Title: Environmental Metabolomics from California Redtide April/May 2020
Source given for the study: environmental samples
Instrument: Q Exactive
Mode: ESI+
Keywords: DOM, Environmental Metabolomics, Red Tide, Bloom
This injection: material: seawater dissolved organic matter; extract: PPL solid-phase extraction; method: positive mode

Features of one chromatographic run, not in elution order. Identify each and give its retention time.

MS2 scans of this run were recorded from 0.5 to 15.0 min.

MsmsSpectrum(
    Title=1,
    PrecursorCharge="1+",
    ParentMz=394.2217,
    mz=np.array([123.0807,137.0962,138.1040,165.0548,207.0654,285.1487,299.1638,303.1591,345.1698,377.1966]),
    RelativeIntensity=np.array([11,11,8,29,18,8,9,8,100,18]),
    ion=["","C9H13O+","","C9H9O3+","C11H11O4+","C18H21O3+","C19H23O3+","C18H23O4+","C20H25O5+","C21H29O6+"]
)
Likely formula C21H28O6 ([M+NH4]+, ion C21H32NO6+). tR 7.80 min.

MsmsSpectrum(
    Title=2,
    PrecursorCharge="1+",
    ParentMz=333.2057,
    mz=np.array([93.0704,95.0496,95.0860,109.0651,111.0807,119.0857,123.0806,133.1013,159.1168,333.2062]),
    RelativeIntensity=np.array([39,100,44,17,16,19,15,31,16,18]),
    ion=["C7H9+","C6H7O+","C7H11+","C7H9O+","C7H11O+","C9H11+","","","C12H15+","precursor"]
)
Likely formula C20H28O4 ([M+H]+, ion C20H29O4+). tR 7.56 min.

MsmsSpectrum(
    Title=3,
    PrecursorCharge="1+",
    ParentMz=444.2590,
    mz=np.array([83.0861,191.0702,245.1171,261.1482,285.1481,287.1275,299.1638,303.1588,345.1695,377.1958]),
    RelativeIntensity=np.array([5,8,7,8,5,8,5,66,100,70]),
    ion=["C6H11+","C11H11O3+","","","","","C19H23O3+","","C20H25O5+","C21H29O6+"]
)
Likely formula C22H34O8 ([M+NH4]+, ion C22H38NO8+). tR 7.62 min.

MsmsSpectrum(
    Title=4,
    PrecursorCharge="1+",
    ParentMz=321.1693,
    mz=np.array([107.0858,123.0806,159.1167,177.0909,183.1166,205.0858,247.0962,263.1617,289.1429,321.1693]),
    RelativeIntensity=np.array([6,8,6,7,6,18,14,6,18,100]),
    ion=["C8H11+","","C12H15+","C11H13O2+","C14H15+","C12H13O3+","C14H15O4+","","C17H21O4+","precursor"]
)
Ion formula C18H25O5+; adduct and structure open. tR 8.18 min.

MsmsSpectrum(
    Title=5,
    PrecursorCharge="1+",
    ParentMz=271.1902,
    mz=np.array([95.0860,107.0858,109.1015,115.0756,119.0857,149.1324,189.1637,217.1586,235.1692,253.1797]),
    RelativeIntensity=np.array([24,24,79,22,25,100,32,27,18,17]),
    ion=["C7H11+","C8H11+","C8H13+","C6H11O2+","C9H11+","C11H17+","C14H21+","C15H21O+","C15H23O2+","C15H25O3+"]
)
Likely formula C15H26O4 ([M+H]+, ion C15H27O4+). tR 7.63 min.

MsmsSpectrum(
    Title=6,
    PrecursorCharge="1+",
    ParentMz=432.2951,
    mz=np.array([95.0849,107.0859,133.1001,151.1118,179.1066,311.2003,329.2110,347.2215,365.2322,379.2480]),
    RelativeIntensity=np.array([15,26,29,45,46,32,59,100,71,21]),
    ion=["C7H11+","C8H11+","","C10H15O+","C11H15O2+","","C21H29O3+","C21H31O4+","C21H33O5+","C22H35O5+"]
)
Likely formula C22H38O7 ([M+NH4]+, ion C22H42NO7+). tR 8.22 min.

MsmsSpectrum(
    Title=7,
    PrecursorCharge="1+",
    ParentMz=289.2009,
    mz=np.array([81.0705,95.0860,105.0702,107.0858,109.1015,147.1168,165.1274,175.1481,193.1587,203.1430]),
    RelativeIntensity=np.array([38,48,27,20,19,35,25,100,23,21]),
    ion=["C6H9+","C7H11+","C8H9+","C8H11+","C8H13+","C11H15+","","C13H19+","C13H21O+","C14H19O+"]
)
Likely formula C15H28O5 ([M+H]+, ion C15H29O5+). tR 7.83 min.

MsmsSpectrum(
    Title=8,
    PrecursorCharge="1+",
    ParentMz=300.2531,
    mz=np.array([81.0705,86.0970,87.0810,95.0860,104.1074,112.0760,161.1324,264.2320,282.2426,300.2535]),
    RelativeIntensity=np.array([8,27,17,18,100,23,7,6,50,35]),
    ion=["C6H9+","C5H12N+","C5H11O+","C7H11+","C5H14NO+","C6H10NO+","C12H17+","C17H30NO+","C17H32NO2+","precursor"]
)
Likely formula C17H33NO3 ([M+H]+, ion C17H34NO3+). tR 8.34 min.

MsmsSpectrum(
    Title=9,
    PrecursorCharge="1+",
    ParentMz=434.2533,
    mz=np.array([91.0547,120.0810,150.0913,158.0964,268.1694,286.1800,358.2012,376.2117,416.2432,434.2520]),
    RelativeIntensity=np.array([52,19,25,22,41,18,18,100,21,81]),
    ion=["C7H7+","C8H10N+","C9H12NO+","C11H12N+","C18H22NO+","C18H24NO2+","C21H28NO4+","C21H30NO5+","C24H34NO5+","precursor"]
)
Likely formula C24H35NO6 ([M+H]+, ion C24H36NO6+). tR 8.18 min.

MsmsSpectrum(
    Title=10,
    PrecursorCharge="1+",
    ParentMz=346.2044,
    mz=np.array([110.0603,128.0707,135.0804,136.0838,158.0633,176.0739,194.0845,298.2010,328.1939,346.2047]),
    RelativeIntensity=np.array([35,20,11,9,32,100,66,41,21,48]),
    ion=["C6H8NO+","C6H10NO2+","C9H11O+","","C7H12NOS+","C7H14NO2S+","C7H16NO3S+","C16H28NO4+","C17H30NO3S+","precursor"]
)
Ion formula probably C17H32NO4S+. tR 8.02 min.

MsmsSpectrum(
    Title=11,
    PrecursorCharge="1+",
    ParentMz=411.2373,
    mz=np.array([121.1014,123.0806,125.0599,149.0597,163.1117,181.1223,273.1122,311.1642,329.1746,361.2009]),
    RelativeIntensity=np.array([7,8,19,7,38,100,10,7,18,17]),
    ion=["","","C7H9O2+","C9H9O2+","C11H15O+","C11H17O2+","","C20H23O3+","C20H25O4+","C21H29O5+"]
)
Likely formula C22H34O7 ([M+H]+, ion C22H35O7+). tR 8.06 min.

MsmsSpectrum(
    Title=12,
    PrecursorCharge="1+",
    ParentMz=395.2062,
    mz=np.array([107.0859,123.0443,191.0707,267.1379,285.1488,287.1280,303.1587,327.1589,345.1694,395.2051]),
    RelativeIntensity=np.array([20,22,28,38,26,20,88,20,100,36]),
    ion=["C8H11+","C7H7O2+","C11H11O3+","C18H19O2+","C18H21O3+","","C18H23O4+","C20H23O4+","C20H25O5+","precursor"]
)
Likely formula C21H30O7 ([M+H]+, ion C21H31O7+). tR 7.74 min.

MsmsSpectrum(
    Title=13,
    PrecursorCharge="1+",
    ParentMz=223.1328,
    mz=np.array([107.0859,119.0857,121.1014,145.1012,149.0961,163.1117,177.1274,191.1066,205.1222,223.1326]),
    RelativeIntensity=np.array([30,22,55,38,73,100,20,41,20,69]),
    ion=["C8H11+","C9H11+","","","C10H13O+","C11H15O+","C12H17O+","C12H15O2+","C13H17O2+","precursor"]
)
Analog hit: Eremofortin B | CC(C)=C1CC2(C)C(=CC1=O)C1OC1C(O)C2C | [M+H]+ | delta -26.0157 | -C2H2. 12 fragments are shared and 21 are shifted. Likely C13H18O3, observed as [M+H]+. The scaffold is a hypothesis. tR 7.60 min.

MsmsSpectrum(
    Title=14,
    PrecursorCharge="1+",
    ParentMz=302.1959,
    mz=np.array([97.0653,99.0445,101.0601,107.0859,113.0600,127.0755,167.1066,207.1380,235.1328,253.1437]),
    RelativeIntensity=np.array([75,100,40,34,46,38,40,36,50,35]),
    ion=["C6H9O+","C5H7O2+","C5H9O2+","C8H11+","C6H9O2+","C7H11O2+","C10H15O2+","C13H19O2+","C14H19O3+","C14H21O4+"]
)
Ion formula C15H28NO5+; adduct and structure open. tR 7.56 min.

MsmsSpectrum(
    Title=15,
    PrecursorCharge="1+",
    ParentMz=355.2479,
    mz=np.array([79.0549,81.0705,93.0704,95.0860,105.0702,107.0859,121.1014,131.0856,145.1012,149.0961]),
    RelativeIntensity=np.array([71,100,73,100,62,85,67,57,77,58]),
    ion=["C6H7+","C6H9+","C7H9+","C7H11+","C8H9+","C8H11+","","C10H11+","","C10H13O+"]
)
Likely formula C20H34O5 ([M+H]+, ion C20H35O5+). tR 8.54 min.

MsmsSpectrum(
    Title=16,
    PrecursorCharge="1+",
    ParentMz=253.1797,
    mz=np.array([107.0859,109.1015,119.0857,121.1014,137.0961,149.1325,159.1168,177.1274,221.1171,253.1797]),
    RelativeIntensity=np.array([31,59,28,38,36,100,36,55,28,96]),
    ion=["C8H11+","C8H13+","C9H11+","","C9H13O+","C11H17+","C12H15+","C12H17O+","","precursor"]
)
Ion formula C15H25O3+; adduct and structure open. tR 8.32 min.

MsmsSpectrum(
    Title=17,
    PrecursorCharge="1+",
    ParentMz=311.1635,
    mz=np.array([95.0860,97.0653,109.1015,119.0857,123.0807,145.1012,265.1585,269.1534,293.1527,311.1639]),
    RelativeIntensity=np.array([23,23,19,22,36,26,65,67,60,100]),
    ion=["C7H11+","C6H9O+","C8H13+","C9H11+","","","C19H21O+","C18H21O2+","","precursor"]
)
Ion formula C20H23O3+; adduct and structure open. tR 8.62 min.

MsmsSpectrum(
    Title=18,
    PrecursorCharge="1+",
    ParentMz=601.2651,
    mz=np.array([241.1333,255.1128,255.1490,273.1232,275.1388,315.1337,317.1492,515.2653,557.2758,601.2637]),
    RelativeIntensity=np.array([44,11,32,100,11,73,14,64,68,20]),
    ion=["C15H17N2O+","C15H15N2O2+","C16H19N2O+","C15H17N2O3+","C15H19N2O3+","C17H19N2O4+","C17H21N2O4+","C30H35N4O4+","C32H37N4O5+","precursor"]
)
Likely formula C33H36N4O7 ([M+H]+, ion C33H37N4O7+). Class: Tetrapyrroles and derivatives. tR 8.23 min.

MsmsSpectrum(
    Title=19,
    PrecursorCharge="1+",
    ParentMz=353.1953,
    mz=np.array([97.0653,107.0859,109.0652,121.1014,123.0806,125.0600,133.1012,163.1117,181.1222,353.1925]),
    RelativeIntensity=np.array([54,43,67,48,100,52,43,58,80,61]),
    ion=["C6H9O+","C8H11+","C7H9O+","","","C7H9O2+","","C11H15O+","C11H17O2+","precursor"]
)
Ion formula C19H29O6+; adduct and structure open. tR 7.95 min.

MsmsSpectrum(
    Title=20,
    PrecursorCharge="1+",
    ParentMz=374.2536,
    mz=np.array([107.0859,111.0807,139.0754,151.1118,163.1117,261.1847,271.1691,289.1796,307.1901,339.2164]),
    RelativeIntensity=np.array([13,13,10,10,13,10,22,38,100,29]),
    ion=["C8H11+","C7H11O+","C8H11O2+","C10H15O+","C11H15O+","C17H25O2+","C18H23O2+","C18H25O3+","C18H27O4+","C19H31O5+"]
)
Likely formula C19H32O6 ([M+NH4]+, ion C19H36NO6+). tR 7.88 min.

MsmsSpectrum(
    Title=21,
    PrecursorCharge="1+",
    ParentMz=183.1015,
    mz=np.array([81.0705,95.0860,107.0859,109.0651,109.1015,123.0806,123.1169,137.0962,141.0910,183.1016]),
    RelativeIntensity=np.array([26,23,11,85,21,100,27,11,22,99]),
    ion=["C6H9+","C7H11+","C8H11+","C7H9O+","C8H13+","","","C9H13O+","C8H13O2+","precursor"]
)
Ion formula C10H15O3+; adduct and structure open. tR 7.58 min.

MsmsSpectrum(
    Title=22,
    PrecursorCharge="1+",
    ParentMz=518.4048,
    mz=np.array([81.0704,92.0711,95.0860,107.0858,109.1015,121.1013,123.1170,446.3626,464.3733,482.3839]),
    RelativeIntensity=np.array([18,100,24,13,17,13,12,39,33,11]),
    ion=["C6H9+","C3H10NO2+","C7H11+","C8H11+","C8H13+","","C9H15+","C28H48NO3+","C28H50NO4+","C28H52NO5+"]
)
Likely formula C28H55NO7 ([M+H]+, ion C28H56NO7+). tR 8.21 min.

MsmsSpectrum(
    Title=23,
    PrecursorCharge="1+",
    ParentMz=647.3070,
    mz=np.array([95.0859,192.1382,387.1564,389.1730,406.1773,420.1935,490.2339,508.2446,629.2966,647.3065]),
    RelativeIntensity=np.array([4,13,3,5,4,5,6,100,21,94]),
    ion=["C7H11+","C12H18NO+","","","","","C28H32N3O5+","C28H34N3O6+","C35H41N4O7+","precursor"]
)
Likely formula C35H42N4O8 ([M+H]+, ion C35H43N4O8+). Class: Tetrapyrroles and derivatives. tR 7.88 min.

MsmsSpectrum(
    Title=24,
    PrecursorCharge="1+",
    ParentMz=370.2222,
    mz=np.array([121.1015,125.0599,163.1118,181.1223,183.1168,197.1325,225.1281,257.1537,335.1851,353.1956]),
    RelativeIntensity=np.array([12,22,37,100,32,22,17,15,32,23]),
    ion=["","C7H9O2+","C11H15O+","C11H17O2+","C14H15+","C15H17+","C16H17O+","C17H21O2+","C19H27O5+","C19H29O6+"]
)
Likely formula C19H28O6 ([M+NH4]+, ion C19H32NO6+). tR 8.00 min.

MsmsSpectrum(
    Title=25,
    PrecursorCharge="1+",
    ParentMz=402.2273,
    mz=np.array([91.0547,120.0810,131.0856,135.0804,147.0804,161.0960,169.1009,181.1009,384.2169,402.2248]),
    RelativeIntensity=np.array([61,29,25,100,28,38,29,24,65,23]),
    ion=["C7H7+","C8H10N+","C10H11+","C9H11O+","C10H11O+","C11H13O+","C13H13+","C14H13+","C23H30NO4+","precursor"]
)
Ion formula C23H32NO5+; adduct and structure open. tR 7.63 min.

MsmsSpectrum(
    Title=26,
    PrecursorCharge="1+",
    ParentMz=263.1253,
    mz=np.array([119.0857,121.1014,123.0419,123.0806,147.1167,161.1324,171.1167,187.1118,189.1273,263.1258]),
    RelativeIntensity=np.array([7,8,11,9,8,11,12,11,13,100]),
    ion=["C9H11+","","C5H8NaO2+","","C11H15+","C12H17+","C13H15+","C13H15O+","C13H17O+","precursor"]
)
Likely formula C13H20O4 ([M+Na]+, ion C13H20NaO4+). tR 8.04 min.

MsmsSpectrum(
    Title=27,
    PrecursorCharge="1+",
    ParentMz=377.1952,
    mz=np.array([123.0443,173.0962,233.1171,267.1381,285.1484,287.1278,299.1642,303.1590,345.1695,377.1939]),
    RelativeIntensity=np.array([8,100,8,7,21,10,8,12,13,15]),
    ion=["C7H7O2+","C12H13O+","C14H17O3+","C18H19O2+","C18H21O3+","C17H19O4+","C19H23O3+","C18H23O4+","C20H25O5+","precursor"]
)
Likely formula C21H28O6 ([M+H]+, ion C21H29O6+). tR 8.30 min.

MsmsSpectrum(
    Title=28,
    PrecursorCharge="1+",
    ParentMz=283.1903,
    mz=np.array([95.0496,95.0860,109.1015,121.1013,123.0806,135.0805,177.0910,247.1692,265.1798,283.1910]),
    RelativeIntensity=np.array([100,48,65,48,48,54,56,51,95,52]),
    ion=["C6H7O+","C7H11+","C8H13+","","","C9H11O+","","C16H23O2+","C16H25O3+","precursor"]
)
Likely formula C16H26O4 ([M+H]+, ion C16H27O4+). tR 8.40 min.

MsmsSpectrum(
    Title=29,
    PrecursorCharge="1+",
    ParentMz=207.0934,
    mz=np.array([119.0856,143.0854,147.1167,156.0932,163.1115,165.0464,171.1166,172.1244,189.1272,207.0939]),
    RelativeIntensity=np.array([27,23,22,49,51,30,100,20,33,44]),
    ion=["C9H11+","C11H11+","C11H15+","","","C10H10Cl+","C13H15+","C13H16+•","","precursor"]
)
Ion formula C13H16Cl+; adduct and structure open. This ion alone may not settle the call. tR 8.17 min.

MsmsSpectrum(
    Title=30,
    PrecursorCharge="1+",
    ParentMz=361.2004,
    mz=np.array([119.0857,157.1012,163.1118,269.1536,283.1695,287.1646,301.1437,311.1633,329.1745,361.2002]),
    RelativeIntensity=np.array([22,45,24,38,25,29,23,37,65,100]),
    ion=["C9H11+","C12H13+","C11H15O+","C18H21O2+","C19H23O2+","C18H23O3+","C18H21O4+","","C20H25O4+","precursor"]
)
Ion formula C21H29O5+; adduct and structure open. tR 8.00 min.

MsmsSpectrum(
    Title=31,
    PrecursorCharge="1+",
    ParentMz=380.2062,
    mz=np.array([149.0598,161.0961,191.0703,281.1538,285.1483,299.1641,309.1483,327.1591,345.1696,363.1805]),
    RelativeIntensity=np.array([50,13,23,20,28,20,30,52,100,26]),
    ion=["C9H9O2+","C11H13O+","C11H11O3+","C19H21O2+","C18H21O3+","C19H23O3+","C20H21O3+","C20H23O4+","C20H25O5+","C20H27O6+"]
)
Likely formula C20H26O6 ([M+NH4]+, ion C20H30NO6+). tR 7.66 min.

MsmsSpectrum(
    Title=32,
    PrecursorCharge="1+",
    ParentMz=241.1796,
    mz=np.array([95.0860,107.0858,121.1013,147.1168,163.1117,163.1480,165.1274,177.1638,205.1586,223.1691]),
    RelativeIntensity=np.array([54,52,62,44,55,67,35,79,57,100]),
    ion=["C7H11+","C8H11+","","C11H15+","C11H15O+","C12H19+","C11H17O+","C13H21+","C14H21O+","C14H23O2+"]
)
Likely formula C14H24O3 ([M+H]+, ion C14H25O3+). tR 8.44 min.

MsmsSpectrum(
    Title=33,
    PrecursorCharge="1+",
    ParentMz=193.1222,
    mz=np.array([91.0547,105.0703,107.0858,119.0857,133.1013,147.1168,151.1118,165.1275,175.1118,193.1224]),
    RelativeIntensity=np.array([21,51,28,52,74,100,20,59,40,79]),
    ion=["C7H7+","C8H9+","C8H11+","C9H11+","","C11H15+","C10H15O+","C11H17O+","C12H15O+","precursor"]
)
Ion formula C12H17O2+; adduct and structure open. tR 8.24 min.

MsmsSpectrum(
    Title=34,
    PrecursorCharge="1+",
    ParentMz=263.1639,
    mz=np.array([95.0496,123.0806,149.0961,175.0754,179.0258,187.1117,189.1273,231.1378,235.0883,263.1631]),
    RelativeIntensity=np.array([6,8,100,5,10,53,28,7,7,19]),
    ion=["C6H7O+","","C10H13O+","C11H11O2+","","C13H15O+","C13H17O+","C15H19O2+","","precursor"]
)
Ion formula C16H23O3+; adduct and structure open. tR 8.59 min.

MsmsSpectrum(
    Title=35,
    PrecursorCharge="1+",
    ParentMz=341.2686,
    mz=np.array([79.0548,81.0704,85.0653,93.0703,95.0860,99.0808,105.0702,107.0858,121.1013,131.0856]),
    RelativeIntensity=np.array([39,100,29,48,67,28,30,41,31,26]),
    ion=["C6H7+","C6H9+","C5H9O+","C7H9+","C7H11+","C6H11O+","C8H9+","C8H11+","","C10H11+"]
)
Likely formula C20H36O4 ([M+H]+, ion C20H37O4+). tR 7.91 min.

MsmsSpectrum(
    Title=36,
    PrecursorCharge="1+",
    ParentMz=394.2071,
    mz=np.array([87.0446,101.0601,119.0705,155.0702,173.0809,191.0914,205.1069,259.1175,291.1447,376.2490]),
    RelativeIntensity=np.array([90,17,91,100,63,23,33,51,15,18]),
    ion=["C4H7O2+","C5H9O2+","C5H11O3+","C8H11O3+","C8H13O4+","C8H15O5+","C9H17O5+","C12H19O6+","C13H23O7+",""]
)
Likely formula C17H28O9 ([M+NH4]+, ion C17H32NO9+). Class: Carboxylic acids and derivatives. tR 7.58 min.
